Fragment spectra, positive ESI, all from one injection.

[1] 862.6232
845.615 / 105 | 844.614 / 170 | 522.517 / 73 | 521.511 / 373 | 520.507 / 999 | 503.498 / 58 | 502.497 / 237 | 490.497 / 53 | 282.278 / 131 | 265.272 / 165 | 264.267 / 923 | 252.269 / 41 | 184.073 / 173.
Hex2Cer 18:1;O2/16:0, C46H87NO13, [M+H]+ (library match). Belongs to dihexosylceramide. Elutes at 11.1 min.
Peak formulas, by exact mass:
- 252.269 C17H34N+
- 264.267 C18H34N+
- 282.278 C18H36NO+
- 490.497 C33H64NO+
- 502.497 C34H64NO+
- 520.507 C34H66NO2+
- 844.614 C46H86NO12+ loss of H2O

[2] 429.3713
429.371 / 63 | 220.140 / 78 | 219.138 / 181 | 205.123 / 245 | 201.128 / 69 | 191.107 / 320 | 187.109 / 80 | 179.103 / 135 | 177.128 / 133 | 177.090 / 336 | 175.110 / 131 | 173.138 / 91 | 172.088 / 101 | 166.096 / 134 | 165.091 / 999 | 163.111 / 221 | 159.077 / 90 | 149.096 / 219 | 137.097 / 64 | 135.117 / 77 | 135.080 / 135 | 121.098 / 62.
Ion formula C29H49O2+; adduct and structure open. Confidence 0.99. Elutes at 10.8 min.
Peak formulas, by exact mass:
- 135.080 C9H11O+
- 135.117 C10H15+
- 137.097 C9H13O+
- 149.096 C10H13O+
- 163.111 C11H15O+
- 165.091 C10H13O2+
- 172.088 C12H12O+•
- 177.090 C11H13O2+
- 177.128 C12H17O+
- 219.138 C14H19O2+
- 429.371 C29H49O2+ (precursor)

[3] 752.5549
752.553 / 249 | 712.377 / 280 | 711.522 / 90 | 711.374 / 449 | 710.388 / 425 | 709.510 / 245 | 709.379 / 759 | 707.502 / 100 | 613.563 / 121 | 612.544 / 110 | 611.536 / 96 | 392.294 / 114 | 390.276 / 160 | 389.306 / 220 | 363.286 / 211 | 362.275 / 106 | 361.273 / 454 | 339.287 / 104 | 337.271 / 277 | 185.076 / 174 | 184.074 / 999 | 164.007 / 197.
Ion formula C41H80NNaO7P+; adduct and structure open. Likely class: Glycerophospholipids. This ion alone may not settle the call. Confidence 0.98. Elutes at 12.0 min.
Peak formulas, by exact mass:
- 164.007 C2H8NNaO4P+
- 337.271 C19H38NaO3+
- 339.287 C19H40NaO3+
- 361.273 C23H37O3+
- 363.286 C21H40NaO3+
- 392.294 C27H38NO+
- 611.536 C39H72NaO3+
- 709.510 C39H75NaO7P+ loss of C2H5N
- 752.553 C41H80NNaO7P+ (precursor)

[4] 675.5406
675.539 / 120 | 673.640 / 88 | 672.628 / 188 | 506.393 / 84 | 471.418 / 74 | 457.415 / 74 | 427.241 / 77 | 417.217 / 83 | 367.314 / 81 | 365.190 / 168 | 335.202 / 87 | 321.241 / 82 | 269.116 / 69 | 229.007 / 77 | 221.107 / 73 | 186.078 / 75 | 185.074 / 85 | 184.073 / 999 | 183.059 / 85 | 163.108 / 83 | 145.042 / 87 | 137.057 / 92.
sphingomyelin; SM 32:1;O2; C37H75N2O6P; [M+H]+. Elutes at 11.3 min.
Peak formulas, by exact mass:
- 163.108 C6H15N2O3+
- 321.241 C20H33O3+
- 675.539 C37H76N2O6P+ (precursor)

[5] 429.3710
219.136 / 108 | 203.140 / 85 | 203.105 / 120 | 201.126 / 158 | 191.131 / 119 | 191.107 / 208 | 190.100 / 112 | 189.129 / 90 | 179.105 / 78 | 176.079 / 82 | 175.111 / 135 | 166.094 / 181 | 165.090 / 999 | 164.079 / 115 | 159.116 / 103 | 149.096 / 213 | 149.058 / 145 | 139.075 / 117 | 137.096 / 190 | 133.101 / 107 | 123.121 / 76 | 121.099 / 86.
Ion formula C29H49O2+; adduct and structure open. Confidence 0.97. Elutes at 11.8 min.
Peak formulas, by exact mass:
- 133.101 C10H13+
- 137.096 C9H13O+
- 139.075 C8H11O2+
- 149.096 C10H13O+
- 159.116 C12H15+
- 165.090 C10H13O2+
- 175.111 C12H15O+
- 201.126 C14H17O+
- 203.105 C13H15O2+

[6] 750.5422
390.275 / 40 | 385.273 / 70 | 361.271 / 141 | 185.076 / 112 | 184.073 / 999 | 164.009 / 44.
Ion formula C43H77NO7P+; adduct and structure open. Likely class: Glycerophospholipids. Confidence 0.96. Elutes at 10.6 min.
Peak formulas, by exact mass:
- 361.271 C23H37O3+
- 385.273 C25H37O3+
- 390.275 C20H41NO4P+

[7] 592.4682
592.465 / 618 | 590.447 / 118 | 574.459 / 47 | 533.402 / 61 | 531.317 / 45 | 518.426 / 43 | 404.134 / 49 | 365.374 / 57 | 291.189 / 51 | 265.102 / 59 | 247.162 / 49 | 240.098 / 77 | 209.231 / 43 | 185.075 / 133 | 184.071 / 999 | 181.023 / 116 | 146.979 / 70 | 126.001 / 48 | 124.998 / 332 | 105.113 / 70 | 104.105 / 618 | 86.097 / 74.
No confident match or formula. Elutes at 9.8 min.

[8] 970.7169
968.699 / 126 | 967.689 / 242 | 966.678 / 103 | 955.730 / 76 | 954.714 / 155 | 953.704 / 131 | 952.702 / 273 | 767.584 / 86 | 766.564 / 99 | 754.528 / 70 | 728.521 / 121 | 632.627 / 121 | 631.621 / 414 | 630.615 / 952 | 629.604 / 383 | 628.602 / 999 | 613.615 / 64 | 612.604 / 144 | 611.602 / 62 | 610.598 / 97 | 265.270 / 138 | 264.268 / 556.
C54H100NO13+; most likely C54H99NO13 as [M+H]+. No structure assigned. Likely class: Sphingolipids. Confidence 0.95. Elutes at 12.7 min.
Peak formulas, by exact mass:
- 264.268 C18H34N+
- 628.602 C42H78NO2+
- 630.615 C42H80NO2+
- 754.528 C38H76NO13+
- 766.564 C40H80NO12+
- 767.584 C41H83O12+
- 952.702 C54H98NO12+ loss of H2O

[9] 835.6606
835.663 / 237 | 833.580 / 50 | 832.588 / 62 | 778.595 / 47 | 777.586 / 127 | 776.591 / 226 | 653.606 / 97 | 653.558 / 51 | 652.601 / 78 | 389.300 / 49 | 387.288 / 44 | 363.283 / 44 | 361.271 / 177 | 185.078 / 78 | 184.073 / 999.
Ion formula C47H93N2NaO6P+; adduct and structure open. Likely class: Sphingolipids. Confidence 0.95. Elutes at 9.1 min.
Peak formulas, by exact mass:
- 361.271 C21H38NaO3+
- 776.591 C44H84NNaO6P+ loss of C3H9N
- 777.586 C43H83N2NaO6P+ loss of C4H10
- 835.663 C47H93N2NaO6P+ (precursor)

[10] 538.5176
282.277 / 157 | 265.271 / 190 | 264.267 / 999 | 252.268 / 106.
Lipid: Cer 18:1;O2/16:0 (C34H67NO3, [M+H]+). Double-bond positions are not determined. Elutes at 12.8 min.
Peak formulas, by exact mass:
- 252.268 C17H34N+
- 264.267 C18H34N+
- 282.277 C18H36NO+

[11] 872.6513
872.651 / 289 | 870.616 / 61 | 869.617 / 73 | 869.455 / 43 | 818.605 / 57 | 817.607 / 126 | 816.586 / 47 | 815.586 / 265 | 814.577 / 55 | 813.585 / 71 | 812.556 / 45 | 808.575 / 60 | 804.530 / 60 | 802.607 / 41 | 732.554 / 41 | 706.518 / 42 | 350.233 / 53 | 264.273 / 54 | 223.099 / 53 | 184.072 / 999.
Level 3: PC O-44:8 | C52H90NO7P | [M+H]+. Elutes at 12.9 min.
Peak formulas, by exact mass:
- 350.233 C20H32NO4+
- 706.518 C41H73NO6P+
- 802.607 C48H85NO6P+ loss of C4H6O
- 816.586 C48H83NO7P+ loss of C4H8
- 817.607 C49H86O7P+ loss of C3H5N
- 818.605 C48H85NO7P+ loss of C4H6
- 872.651 C52H91NO7P+ (precursor)

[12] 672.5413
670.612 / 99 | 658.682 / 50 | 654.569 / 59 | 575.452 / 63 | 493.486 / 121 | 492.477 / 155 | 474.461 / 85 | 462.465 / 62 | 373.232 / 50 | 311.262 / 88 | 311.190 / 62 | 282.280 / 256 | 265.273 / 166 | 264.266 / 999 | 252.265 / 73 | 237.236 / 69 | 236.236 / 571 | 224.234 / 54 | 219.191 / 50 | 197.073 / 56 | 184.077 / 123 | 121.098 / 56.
HexCer 32:1;O2, C38H73NO8, [M+H]+; hexosylceramide by its class-specific fragments. Elutes at 10.3 min.
Peak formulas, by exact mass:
- 236.236 C16H30N+
- 462.465 C31H60NO+
- 492.477 C32H62NO2+

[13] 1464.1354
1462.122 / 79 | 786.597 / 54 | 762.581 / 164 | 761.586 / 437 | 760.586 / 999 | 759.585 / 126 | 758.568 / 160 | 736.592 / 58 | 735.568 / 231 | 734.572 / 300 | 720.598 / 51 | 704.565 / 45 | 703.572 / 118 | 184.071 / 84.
No annotation. Elutes at 9.3 min.

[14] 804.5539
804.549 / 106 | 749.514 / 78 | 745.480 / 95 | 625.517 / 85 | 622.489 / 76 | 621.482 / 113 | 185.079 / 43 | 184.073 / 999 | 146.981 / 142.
Lipid PC 38:7 (C46H78NO8P, [M+H]+); chains and positions are not fixed. Confidence 0.92. Elutes at 10.9 min.
Peak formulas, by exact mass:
- 621.482 C34H70O7P+
- 745.480 C43H70O8P+ loss of C3H9N
- 804.549 C46H79NO8P+ (precursor)

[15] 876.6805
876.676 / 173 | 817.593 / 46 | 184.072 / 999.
Level 3: PC O-44:6 | C52H94NO7P | [M+H]+. Elutes at 11.2 min.

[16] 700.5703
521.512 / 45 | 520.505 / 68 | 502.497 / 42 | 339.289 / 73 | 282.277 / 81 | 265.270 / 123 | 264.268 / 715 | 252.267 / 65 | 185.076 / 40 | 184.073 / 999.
[M+H]+ of HexCer 18:1;O2/16:0, C40H77NO8 (rule-based lipid annotation). Elutes at 11.3 min.
Peak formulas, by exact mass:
- 252.267 C17H34N+
- 264.268 C18H34N+
- 339.289 C21H39O3+
- 502.497 C34H64NO+

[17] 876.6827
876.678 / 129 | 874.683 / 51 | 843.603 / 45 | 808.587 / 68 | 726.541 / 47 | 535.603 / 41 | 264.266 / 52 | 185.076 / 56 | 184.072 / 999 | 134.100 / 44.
Lipid: PC O-44:6 (C52H94NO7P, [M+H]+). Elutes at 11.9 min.
Peak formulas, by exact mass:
- 726.541 C41H77NO7P+
- 876.678 C52H95NO7P+ (precursor)

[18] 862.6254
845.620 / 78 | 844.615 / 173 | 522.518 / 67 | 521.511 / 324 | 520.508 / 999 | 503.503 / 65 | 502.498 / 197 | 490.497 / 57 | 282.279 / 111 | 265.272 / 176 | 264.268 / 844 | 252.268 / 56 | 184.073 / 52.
C46H87NO13, seen as [M+H]+: Hex2Cer 18:1;O2/16:0. (dihexosylceramide). Elutes at 11.6 min.
Peak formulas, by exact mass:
- 252.268 C17H34N+
- 264.268 C18H34N+
- 282.279 C18H36NO+
- 490.497 C33H64NO+
- 502.498 C34H64NO+
- 520.508 C34H66NO2+
- 844.615 C46H86NO12+ loss of H2O

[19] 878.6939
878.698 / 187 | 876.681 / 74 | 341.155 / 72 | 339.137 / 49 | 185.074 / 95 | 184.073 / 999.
Lipid: PC O-44:5 (C52H96NO7P, [M+H]+). Elutes at 12.8 min.

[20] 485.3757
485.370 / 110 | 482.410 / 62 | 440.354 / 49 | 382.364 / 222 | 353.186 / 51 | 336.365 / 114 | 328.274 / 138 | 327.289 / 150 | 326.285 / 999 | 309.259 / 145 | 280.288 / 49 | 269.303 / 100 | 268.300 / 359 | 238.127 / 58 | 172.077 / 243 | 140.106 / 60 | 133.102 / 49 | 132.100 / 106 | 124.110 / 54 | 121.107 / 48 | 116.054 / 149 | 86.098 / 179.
Not annotated. Elutes at 10.1 min.

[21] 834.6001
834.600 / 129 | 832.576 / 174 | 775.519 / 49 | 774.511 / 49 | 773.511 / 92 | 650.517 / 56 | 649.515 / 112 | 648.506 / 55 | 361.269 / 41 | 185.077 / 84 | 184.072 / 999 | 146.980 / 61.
Lipid PC 40:6 (C48H84NO8P, [M+H]+); chains and positions are not fixed. Confidence 0.94. Elutes at 12.0 min.

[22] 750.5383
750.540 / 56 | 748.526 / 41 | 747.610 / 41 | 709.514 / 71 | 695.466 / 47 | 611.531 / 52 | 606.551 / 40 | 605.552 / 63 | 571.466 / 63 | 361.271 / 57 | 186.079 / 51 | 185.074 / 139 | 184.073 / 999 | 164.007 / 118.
Ion formula C43H77NO7P+; adduct and structure open. Likely class: Glycerophospholipids. Confidence 0.96. Elutes at 12.6 min.
Peak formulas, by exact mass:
- 709.514 C41H74O7P+ loss of C2H3N
- 750.540 C43H77NO7P+ (precursor)

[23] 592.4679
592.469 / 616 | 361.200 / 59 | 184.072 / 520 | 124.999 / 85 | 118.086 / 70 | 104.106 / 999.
Tentative: LPC O-24:1 (C32H66NO6P, [M+H]+). Belongs to ether lysophosphatidylcholine. Elutes at 9.8 min.
Peak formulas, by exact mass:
- 104.106 C5H14NO+
- 124.999 C2H6O4P+
- 592.469 C32H67NO6P+ (precursor)

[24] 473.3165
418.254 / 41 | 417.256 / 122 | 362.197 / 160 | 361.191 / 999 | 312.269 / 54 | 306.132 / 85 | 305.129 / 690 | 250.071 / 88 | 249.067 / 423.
C29H46O3P+; most likely C29H45O3P as [M+H]+. No structure assigned. Likely class: Benzene and substituted derivatives. Confidence 0.94. Elutes at 9.8 min.
Possible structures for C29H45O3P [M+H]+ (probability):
- CC(C)(C)c1ccc(OP(C)(=O)Oc2ccc(C(C)(C)C)cc2C(C)(C)C)c(C(C)(C)C)c1 0.25
- bis(2,4-ditert-butylphenyl) methyl phosphite, COP(Oc1ccc(C(C)(C)C)cc1C(C)(C)C)Oc1ccc(C(C)(C)C)cc1C(C)(C)C 0.14
- Cc1cc(C(C)(C)C)c(OP(O)Oc2ccc(C(C)(C)C)cc2C(C)(C)C)c(C(C)(C)C)c1 0.11
- not listed 0.50
Peak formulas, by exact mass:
- 249.067 C13H14O3P+
- 305.129 C17H22O3P+
- 361.191 C21H30O3P+

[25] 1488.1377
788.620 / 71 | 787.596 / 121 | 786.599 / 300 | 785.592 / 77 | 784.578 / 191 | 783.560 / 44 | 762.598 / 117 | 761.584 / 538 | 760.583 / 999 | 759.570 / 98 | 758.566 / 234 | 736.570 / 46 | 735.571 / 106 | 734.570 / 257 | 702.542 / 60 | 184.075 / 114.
Not annotated. Elutes at 9.2 min.

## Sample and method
Source: Homo sapiens
Acquired on: maXis
Preparation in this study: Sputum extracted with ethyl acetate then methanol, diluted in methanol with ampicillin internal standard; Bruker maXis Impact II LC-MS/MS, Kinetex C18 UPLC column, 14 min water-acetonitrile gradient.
Clinical group: cystic fibrosis
Extract: ethyl acetate and methanol
Method: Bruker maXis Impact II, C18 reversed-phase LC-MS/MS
Material: sputum
Title: Longitudinal CF Sputum Samples
Keywords: Cystic Fibrosis
